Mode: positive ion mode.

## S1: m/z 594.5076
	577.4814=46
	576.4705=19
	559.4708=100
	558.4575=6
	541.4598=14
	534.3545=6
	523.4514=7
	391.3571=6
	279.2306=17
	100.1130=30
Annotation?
Tentative composition C36H68NO5+. This ion alone may not settle the call. Elutes at 2.3 min.
Peak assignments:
  m/z 100.1130 C6H14N+
  m/z 279.2306 C18H31O2+
  m/z 391.3571 C26H47O2+
  m/z 523.4514 C36H59O2+ (H9NO3 lost)
  m/z 541.4598 C36H61O3+ (2 H2O + NH3 lost)
  m/z 559.4708 C36H63O4+ (H2O + NH3 lost)
  m/z 577.4814 C36H65O5+ (NH3 lost)

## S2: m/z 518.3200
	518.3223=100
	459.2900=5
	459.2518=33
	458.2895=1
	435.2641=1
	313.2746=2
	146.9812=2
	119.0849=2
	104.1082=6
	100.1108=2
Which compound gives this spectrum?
[M+Na]+ of C24H50NO7P. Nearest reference: LPC 16:0; the fit is partial. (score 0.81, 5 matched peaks). Elutes at 1.9 min.
Peak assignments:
  m/z 104.1082 C5H14NO+
  m/z 146.9812 C2H5NaO4P+
  m/z 313.2746 C19H37O3+
  m/z 459.2518 C21H41NaO7P+ (C3H9N lost)
  m/z 518.3223 C24H50NNaO7P+ (precursor)

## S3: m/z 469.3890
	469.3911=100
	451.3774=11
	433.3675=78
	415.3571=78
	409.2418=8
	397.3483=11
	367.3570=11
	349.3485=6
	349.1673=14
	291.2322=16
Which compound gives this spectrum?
The ion is C28H53O5+. Elutes at 1.5 min.
Peak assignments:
  m/z 349.3485 C24H45O+
  m/z 367.3570 C24H47O2+
  m/z 397.3483 C28H45O+ (H8O4 lost)
  m/z 415.3571 C28H47O2+ (3 H2O lost)
  m/z 433.3675 C28H49O3+ (2 H2O lost)
  m/z 451.3774 C28H51O4+ (H2O lost)
  m/z 469.3911 C28H53O5+ (precursor)

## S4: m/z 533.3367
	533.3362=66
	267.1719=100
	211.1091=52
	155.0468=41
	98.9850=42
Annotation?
The ion is C24H55O8P2+. Elutes at 1.1 min.
Peak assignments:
  m/z 98.9850 H4O4P+
  m/z 155.0468 C4H12O4P+
  m/z 211.1091 C8H20O4P+
  m/z 267.1719 C12H28O4P+
  m/z 533.3362 C24H55O8P2+ (precursor)

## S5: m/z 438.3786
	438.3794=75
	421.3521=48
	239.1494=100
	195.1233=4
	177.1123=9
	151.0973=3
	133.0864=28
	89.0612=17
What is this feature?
Ion C23H52NO6+, likely [M+NH4]+ of C23H48O6; structure open. Elutes at 2.1 min.
Structure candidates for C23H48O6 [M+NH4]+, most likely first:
  2-[2-[2-[2-(2-tridecoxyethoxy)ethoxy]ethoxy]ethoxy]ethanol, CCCCCCCCCCCCCOCCOCCOCCOCCOCCO (20%)
  CCCCCCCCCCCC(C)OCCOCCOCCOCCOCCO (in silico) (8%)
  CC(C)CC(C)CCCC(C)CCOCCOCCOCCOCCOCCO (3%)
  something else (69%)
Peak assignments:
  m/z 239.1494 C10H23O6+
  m/z 421.3521 C23H49O6+ (NH3 lost)
  m/z 438.3794 C23H52NO6+ (precursor)

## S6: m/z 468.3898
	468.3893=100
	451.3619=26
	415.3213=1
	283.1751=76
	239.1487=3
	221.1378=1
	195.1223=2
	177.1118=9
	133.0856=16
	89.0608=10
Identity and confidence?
Ion C24H54NO7+, likely [M+NH4]+ of C24H50O7; structure open. Elutes at 1.6 min.
Structure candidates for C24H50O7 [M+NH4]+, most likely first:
  Hexaethylene glycol monododecyl ether, CCCCCCCCCCCCOCCOCCOCCOCCOCCOCCO (45%)
  CCCCCCCCCCC(C)OCCOCCOCCOCCOCCOCCO (in silico) (4%)
  CCCCCCCC(CCCC)OCCOCCOCCOCCOCCOCCO (3%)
  something else (48%)
Peak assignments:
  m/z 283.1751 C12H27O7+
  m/z 451.3619 C24H51O7+ (NH3 lost)
  m/z 468.3893 C24H54NO7+ (precursor)

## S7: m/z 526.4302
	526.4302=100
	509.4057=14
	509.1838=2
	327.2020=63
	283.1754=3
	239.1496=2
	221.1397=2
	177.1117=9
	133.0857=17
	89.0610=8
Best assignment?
Ion C27H60NO8+, likely [M+NH4]+ of C27H56O8; structure open. Elutes at 1.9 min.
Peak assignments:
  m/z 283.1754 C12H27O7+
  m/z 327.2020 C14H31O8+
  m/z 509.4057 C27H57O8+ (NH3 lost)
  m/z 526.4302 C27H60NO8+ (precursor)

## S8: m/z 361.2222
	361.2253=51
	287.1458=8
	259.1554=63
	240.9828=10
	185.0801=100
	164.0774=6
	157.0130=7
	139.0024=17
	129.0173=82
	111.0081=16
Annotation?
Level 2: Tributyl citrate | C18H32O7 | [M+H]+ | CCCCOC(=O)CC(O)(CC(=O)OCCCC)C(=O)OCCCC. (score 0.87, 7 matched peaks). Elutes at 1.4 min.
Peak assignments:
  m/z 111.0081 C5H3O3+
  m/z 157.0130 C6H5O5+
  m/z 185.0801 C9H13O4+
  m/z 259.1554 C13H23O5+
  m/z 361.2253 C18H33O7+ (precursor)

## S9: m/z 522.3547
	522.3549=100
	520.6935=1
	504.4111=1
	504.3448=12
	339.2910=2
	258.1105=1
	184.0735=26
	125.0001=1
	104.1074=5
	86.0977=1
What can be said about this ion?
lysophosphatidylcholine; LPC 18:1; C26H52NO7P; [M+H]+. Double-bond position and branching are not determined. Elutes at 1.9 min.
Peak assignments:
  m/z 104.1074 C5H14NO+
  m/z 125.0001 C2H6O4P+
  m/z 184.0735 C5H15NO4P+
  m/z 339.2910 C21H39O3+
  m/z 504.3448 C26H51NO6P+ (H2O lost)
  m/z 522.3549 C26H53NO7P+ (precursor)

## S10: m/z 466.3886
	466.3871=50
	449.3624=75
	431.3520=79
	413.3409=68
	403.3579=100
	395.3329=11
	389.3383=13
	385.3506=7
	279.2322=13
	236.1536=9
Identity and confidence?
The ion is C28H52NO4+. Elutes at 1.9 min.
Peak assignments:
  m/z 279.2322 C18H31O2+
  m/z 395.3329 C28H43O+ (H9NO3 lost)
  m/z 403.3579 C27H47O2+ (CH5NO2 lost)
  m/z 413.3409 C28H45O2+ (2 H2O + NH3 lost)
  m/z 431.3520 C28H47O3+ (H2O + NH3 lost)
  m/z 449.3624 C28H49O4+ (NH3 lost)
  m/z 466.3871 C28H52NO4+ (precursor)

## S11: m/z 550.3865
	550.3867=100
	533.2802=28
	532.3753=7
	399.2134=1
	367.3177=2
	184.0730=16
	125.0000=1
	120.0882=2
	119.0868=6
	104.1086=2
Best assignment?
Lipid: LPC 20:1 (C28H56NO7P, [M+H]+). The chain is known only by its carbons and double bonds. Elutes at 2.5 min.
Peak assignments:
  m/z 125.0000 C2H6O4P+
  m/z 184.0730 C5H15NO4P+
  m/z 532.3753 C28H55NO6P+ (H2O lost)
  m/z 550.3867 C28H57NO7P+ (precursor)

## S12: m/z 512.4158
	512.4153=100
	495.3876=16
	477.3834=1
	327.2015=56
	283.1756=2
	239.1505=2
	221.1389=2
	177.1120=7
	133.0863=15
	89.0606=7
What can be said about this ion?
Ion C26H58NO8+, likely [M+NH4]+ of C26H54O8; structure open. Likely class: Organooxygen compounds. Elutes at 1.6 min.
Structure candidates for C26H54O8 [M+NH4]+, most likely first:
  Dodecylheptaglycol, CCCCCCCCCCCCOCCOCCOCCOCCOCCOCCOCCO (18%)
  CCCCCCCCCCC(C)OCCOCCOCCOCCOCCOCCOCCO (in silico) (7%)
  CCCCCCCC(CCCC)OCCOCCOCCOCCOCCOCCOCCO (6%)
  something else (69%)
Peak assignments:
  m/z 89.0606 C4H9O2+
  m/z 133.0863 C6H13O3+
  m/z 177.1120 C8H17O4+
  m/z 327.2015 C14H31O8+
  m/z 495.3876 C26H55O8+ (NH3 lost)
  m/z 512.4153 C26H58NO8+ (precursor)

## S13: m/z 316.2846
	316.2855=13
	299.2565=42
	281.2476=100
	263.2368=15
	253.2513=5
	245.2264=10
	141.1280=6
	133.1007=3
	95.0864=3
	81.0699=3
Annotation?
Ion C18H38NO3+, likely [M+NH4]+ of C18H34O3; structure open. Likely class: Fatty Acyls. Elutes at 1.0 min.
Structure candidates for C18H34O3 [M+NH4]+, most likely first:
  10-Oxooctadecanoic acid, CCCCCCCCC(=O)CCCCCCCCC(=O)O (19%)
  FA 18:1+1O, CCCCCCCCC1OC1CCCCCCCC(=O)O (13%)
  9-Oxooctadecanoic acid, CCCCCCCCCC(=O)CCCCCCCC(=O)O (10%)
  8-oxo-octadecanoic acid, CCCCCCCCCCC(=O)CCCCCCC(=O)O (3%)
  12-Oxooctadecanoic acid, CCCCCCC(=O)CCCCCCCCCCC(=O)O (3%)
  something else (52%)
Peak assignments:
  m/z 141.1280 C9H17O+
  m/z 245.2264 C18H29+ (H9NO3 lost)
  m/z 253.2513 C17H33O+ (CH5NO2 lost)
  m/z 263.2368 C18H31O+ (2 H2O + NH3 lost)
  m/z 281.2476 C18H33O2+ (H2O + NH3 lost)
  m/z 316.2855 C18H38NO3+ (precursor)

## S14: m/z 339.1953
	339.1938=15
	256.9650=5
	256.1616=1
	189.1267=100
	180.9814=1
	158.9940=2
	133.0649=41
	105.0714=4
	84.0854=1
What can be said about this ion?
The ion is C22H27O3+. Elutes at 1.5 min.
Peak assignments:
  m/z 133.0649 C9H9O+
  m/z 189.1267 C13H17O+
  m/z 339.1938 C22H27O3+ (precursor)

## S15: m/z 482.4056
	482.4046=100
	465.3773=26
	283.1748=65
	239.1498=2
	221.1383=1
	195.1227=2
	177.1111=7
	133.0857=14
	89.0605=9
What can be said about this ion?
Ion C25H56NO7+, likely [M+NH4]+ of C25H52O7; structure open. Likely class: Organooxygen compounds. Elutes at 2.1 min.
Structure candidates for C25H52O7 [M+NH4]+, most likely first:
  CCCCCCCCCCCCCOCCOCCOCCOCCOCCOCCO (22%)
  CCCCCCCCCCCC(C)OCCOCCOCCOCCOCCOCCO (in silico) (10%)
  something else (68%)
Peak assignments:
  m/z 283.1748 C12H27O7+
  m/z 465.3773 C25H53O7+ (NH3 lost)
  m/z 482.4046 C25H56NO7+ (precursor)

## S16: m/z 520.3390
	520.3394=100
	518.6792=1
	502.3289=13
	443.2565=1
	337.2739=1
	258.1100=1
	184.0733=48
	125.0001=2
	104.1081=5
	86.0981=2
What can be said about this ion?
[M+H]+ of LPC 18:2, C26H50NO7P (rule-based lipid annotation). Double-bond position and branching are not determined. Elutes at 1.2 min.
Peak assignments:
  m/z 104.1081 C5H14NO+
  m/z 125.0001 C2H6O4P+
  m/z 184.0733 C5H15NO4P+
  m/z 502.3289 C26H49NO6P+ (H2O lost)
  m/z 520.3394 C26H51NO7P+ (precursor)

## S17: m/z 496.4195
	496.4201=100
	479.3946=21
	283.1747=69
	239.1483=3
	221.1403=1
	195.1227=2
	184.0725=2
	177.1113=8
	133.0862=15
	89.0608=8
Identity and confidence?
Ion C26H58NO7+, likely [M+NH4]+ of C26H54O7; structure open. Likely class: Organooxygen compounds. Elutes at 2.4 min.
Structure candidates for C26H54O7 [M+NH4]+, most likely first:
  3,6,9,12,15,18-Hexaoxadotriacontan-1-ol, CCCCCCCCCCCCCCOCCOCCOCCOCCOCCOCCO (30%)
  CCCCCCCCCCCCC(C)OCCOCCOCCOCCOCCOCCO (in silico) (7%)
  something else (63%)
Peak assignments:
  m/z 239.1483 C10H23O6+
  m/z 283.1747 C12H27O7+
  m/z 479.3946 C26H55O7+ (NH3 lost)
  m/z 496.4201 C26H58NO7+ (precursor)

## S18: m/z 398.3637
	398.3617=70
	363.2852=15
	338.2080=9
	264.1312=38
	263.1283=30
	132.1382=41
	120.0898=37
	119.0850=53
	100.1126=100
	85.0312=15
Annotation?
The ion is C24H48NO3+. Elutes at 1.0 min.
Peak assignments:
  m/z 100.1126 C6H14N+
  m/z 119.0850 C9H11+
  m/z 132.1382 C7H18NO+
  m/z 398.3617 C24H48NO3+ (precursor)

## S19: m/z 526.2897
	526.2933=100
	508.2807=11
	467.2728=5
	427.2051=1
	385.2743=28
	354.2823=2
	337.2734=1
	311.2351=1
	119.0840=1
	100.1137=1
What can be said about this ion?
Fragments are those of a lysophosphatidylethanolamine. Mass fits LPE 22:6, C27H44NO7P, as [M+H]+. Elutes at 1.3 min.
Peak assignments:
  m/z 385.2743 C25H37O3+
  m/z 508.2807 C27H43NO6P+ (H2O lost)
  m/z 526.2933 C27H45NO7P+ (precursor)

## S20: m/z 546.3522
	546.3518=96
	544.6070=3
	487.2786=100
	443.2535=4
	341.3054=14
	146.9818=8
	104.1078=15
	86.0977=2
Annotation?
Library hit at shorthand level: LPC 18:0 | C26H54NO7P | [M+Na]+. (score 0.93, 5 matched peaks). Elutes at 2.4 min.
Peak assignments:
  m/z 104.1078 C5H14NO+
  m/z 146.9818 C2H5NaO4P+
  m/z 341.3054 C21H41O3+
  m/z 443.2535 C21H41NaO6P+
  m/z 487.2786 C23H45NaO7P+ (C3H9N lost)
  m/z 546.3518 C26H54NNaO7P+ (precursor)

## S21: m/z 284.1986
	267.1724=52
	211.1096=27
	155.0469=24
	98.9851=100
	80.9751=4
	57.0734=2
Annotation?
C12H27O4P, seen as [M+NH4]+; assigned to Tributyl phosphate, CCCCOP(=O)(OCCCC)OCCCC. Elutes at 1.1 min.
Structure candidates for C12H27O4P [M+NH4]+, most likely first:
  Tributyl phosphate, CCCCOP(=O)(OCCCC)OCCCC (96%)
  something else (4%)
Peak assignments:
  m/z 98.9851 H4O4P+
  m/z 155.0469 C4H12O4P+
  m/z 211.1096 C8H20O4P+ (C4H11N lost)
  m/z 267.1724 C12H28O4P+ (NH3 lost)

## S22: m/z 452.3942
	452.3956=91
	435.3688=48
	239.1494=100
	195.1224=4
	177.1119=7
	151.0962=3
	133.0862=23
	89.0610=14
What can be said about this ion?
Ion C24H54NO6+, likely [M+NH4]+ of C24H50O6; structure open. Likely class: Organooxygen compounds. Elutes at 2.5 min.
Structure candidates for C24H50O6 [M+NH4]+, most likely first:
  CCCCCCCCCCCCCCOCCOCCOCCOCCOCCO (43%)
  CCCCCCCCCCCCC(C)OCCOCCOCCOCCOCCO (in silico) (5%)
  something else (52%)
Peak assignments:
  m/z 239.1494 C10H23O6+
  m/z 435.3688 C24H51O6+ (NH3 lost)
  m/z 452.3956 C24H54NO6+ (precursor)

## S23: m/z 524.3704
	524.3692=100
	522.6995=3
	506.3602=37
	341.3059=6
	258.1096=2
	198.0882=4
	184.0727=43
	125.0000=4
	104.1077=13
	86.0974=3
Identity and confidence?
LPC 18:0, C26H54NO7P, [M+H]+; lysophosphatidylcholine by its class-specific fragments. Elutes at 2.4 min.
Peak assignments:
  m/z 86.0974 C5H12N+
  m/z 104.1077 C5H14NO+
  m/z 125.0000 C2H6O4P+
  m/z 184.0727 C5H15NO4P+
  m/z 198.0882 C6H17NO4P+
  m/z 258.1096 C8H21NO6P+
  m/z 341.3059 C21H41O3+
  m/z 506.3602 C26H53NO6P+ (H2O lost)
  m/z 524.3692 C26H55NO7P+ (precursor)

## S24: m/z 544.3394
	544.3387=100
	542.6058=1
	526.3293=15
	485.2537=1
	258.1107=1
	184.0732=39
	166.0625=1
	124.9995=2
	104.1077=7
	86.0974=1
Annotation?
[M+H]+ of LPC 20:4, C28H50NO7P (rule-based lipid annotation). The chain is known only by its carbons and double bonds. Elutes at 1.2 min.
Peak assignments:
  m/z 104.1077 C5H14NO+
  m/z 124.9995 C2H6O4P+
  m/z 184.0732 C5H15NO4P+
  m/z 526.3293 C28H49NO6P+ (H2O lost)
  m/z 544.3387 C28H51NO7P+ (precursor)

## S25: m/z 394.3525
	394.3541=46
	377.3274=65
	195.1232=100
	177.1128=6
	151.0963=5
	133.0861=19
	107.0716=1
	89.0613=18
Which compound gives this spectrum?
Ion C21H48NO5+, likely [M+NH4]+ of C21H44O5; structure open. Elutes at 2.1 min.
Structure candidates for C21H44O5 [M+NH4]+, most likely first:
  2-[2-[2-(2-tridecoxyethoxy)ethoxy]ethoxy]ethanol, CCCCCCCCCCCCCOCCOCCOCCOCCO (26%)
  2-[2-[2-[2-(11-methyldodecoxy)ethoxy]ethoxy]ethoxy]ethanol, CC(C)CCCCCCCCCCOCCOCCOCCOCCO (3%)
  something else (71%)
Peak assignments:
  m/z 151.0963 C6H15O4+
  m/z 195.1232 C8H19O5+
  m/z 377.3274 C21H45O5+ (NH3 lost)
  m/z 394.3541 C21H48NO5+ (precursor)

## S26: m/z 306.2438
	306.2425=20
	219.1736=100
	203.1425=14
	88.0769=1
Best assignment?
The ion is C19H32NO2+. Elutes at 1.1 min.
Peak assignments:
  m/z 203.1425 C14H19O+
  m/z 219.1736 C15H23O+ (C4H9NO lost)
  m/z 306.2425 C19H32NO2+ (precursor)

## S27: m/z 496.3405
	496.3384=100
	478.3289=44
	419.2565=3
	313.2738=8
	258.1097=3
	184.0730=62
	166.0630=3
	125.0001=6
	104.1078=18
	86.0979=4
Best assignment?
LPC 16:0, C24H50NO7P, [M+H]+; lysophosphatidylcholine by its class-specific fragments. The spectrum gives chain length, not branching or attachment site. Elutes at 1.6 min.
Peak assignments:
  m/z 104.1078 C5H14NO+
  m/z 125.0001 C2H6O4P+
  m/z 166.0630 C5H13NO3P+
  m/z 184.0730 C5H15NO4P+
  m/z 258.1097 C8H21NO6P+
  m/z 313.2738 C19H37O3+
  m/z 419.2565 C21H40O6P+ (C3H11NO lost)
  m/z 478.3289 C24H49NO6P+ (H2O lost)
  m/z 496.3384 C24H51NO7P+ (precursor)

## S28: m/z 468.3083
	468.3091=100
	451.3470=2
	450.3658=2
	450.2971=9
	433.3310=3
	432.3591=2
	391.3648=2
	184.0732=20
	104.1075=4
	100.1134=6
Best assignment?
lysophosphatidylcholine; LPC 14:0; C22H46NO7P; [M+H]+. Elutes at 1.1 min.
Peak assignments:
  m/z 104.1075 C5H14NO+
  m/z 184.0732 C5H15NO4P+
  m/z 450.2971 C22H45NO6P+ (H2O lost)
  m/z 468.3091 C22H47NO7P+ (precursor)

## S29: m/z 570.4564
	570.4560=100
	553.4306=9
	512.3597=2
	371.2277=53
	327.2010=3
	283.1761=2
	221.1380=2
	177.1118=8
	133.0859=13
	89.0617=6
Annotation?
Ion C29H64NO9+, likely [M+NH4]+ of C29H60O9; structure open. Likely class: Organooxygen compounds. Elutes at 1.9 min.
Structure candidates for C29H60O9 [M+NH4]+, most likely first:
  CCCCCCCCCCCC(C)OCCOCCOCCOCCOCCOCCOCCOCCO (23%)
  CCCCCCCCCCCCCOCCOCCOCCOCCOCCOCCOCCOCCO (6%)
  CCCCCCC(CCCCCC)OCCOCCOCCOCCOCCOCCOCCOCCO (in silico) (3%)
  something else (68%)
Peak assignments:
  m/z 133.0859 C6H13O3+
  m/z 177.1118 C8H17O4+
  m/z 221.1380 C10H21O5+
  m/z 283.1761 C12H27O7+
  m/z 327.2010 C14H31O8+
  m/z 371.2277 C16H35O9+
  m/z 553.4306 C29H61O9+ (NH3 lost)
  m/z 570.4560 C29H64NO9+ (precursor)

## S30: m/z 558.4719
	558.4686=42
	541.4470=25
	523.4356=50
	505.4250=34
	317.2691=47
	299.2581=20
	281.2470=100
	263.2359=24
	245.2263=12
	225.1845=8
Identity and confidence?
Tentative composition C32H64NO6+. Elutes at 1.9 min.
Peak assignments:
  m/z 225.1845 C14H25O2+
  m/z 245.2263 C18H29+
  m/z 263.2359 C18H31O+
  m/z 281.2470 C18H33O2+
  m/z 299.2581 C18H35O3+
  m/z 317.2691 C18H37O4+
  m/z 505.4250 C32H57O4+ (2 H2O + NH3 lost)
  m/z 523.4356 C32H59O5+ (H2O + NH3 lost)
  m/z 541.4470 C32H61O6+ (NH3 lost)
  m/z 558.4686 C32H64NO6+ (precursor)

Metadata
Source: Homo sapiens
Method: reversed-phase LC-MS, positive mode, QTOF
Material: plasma
Clinical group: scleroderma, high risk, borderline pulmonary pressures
Treatment: rest
Title: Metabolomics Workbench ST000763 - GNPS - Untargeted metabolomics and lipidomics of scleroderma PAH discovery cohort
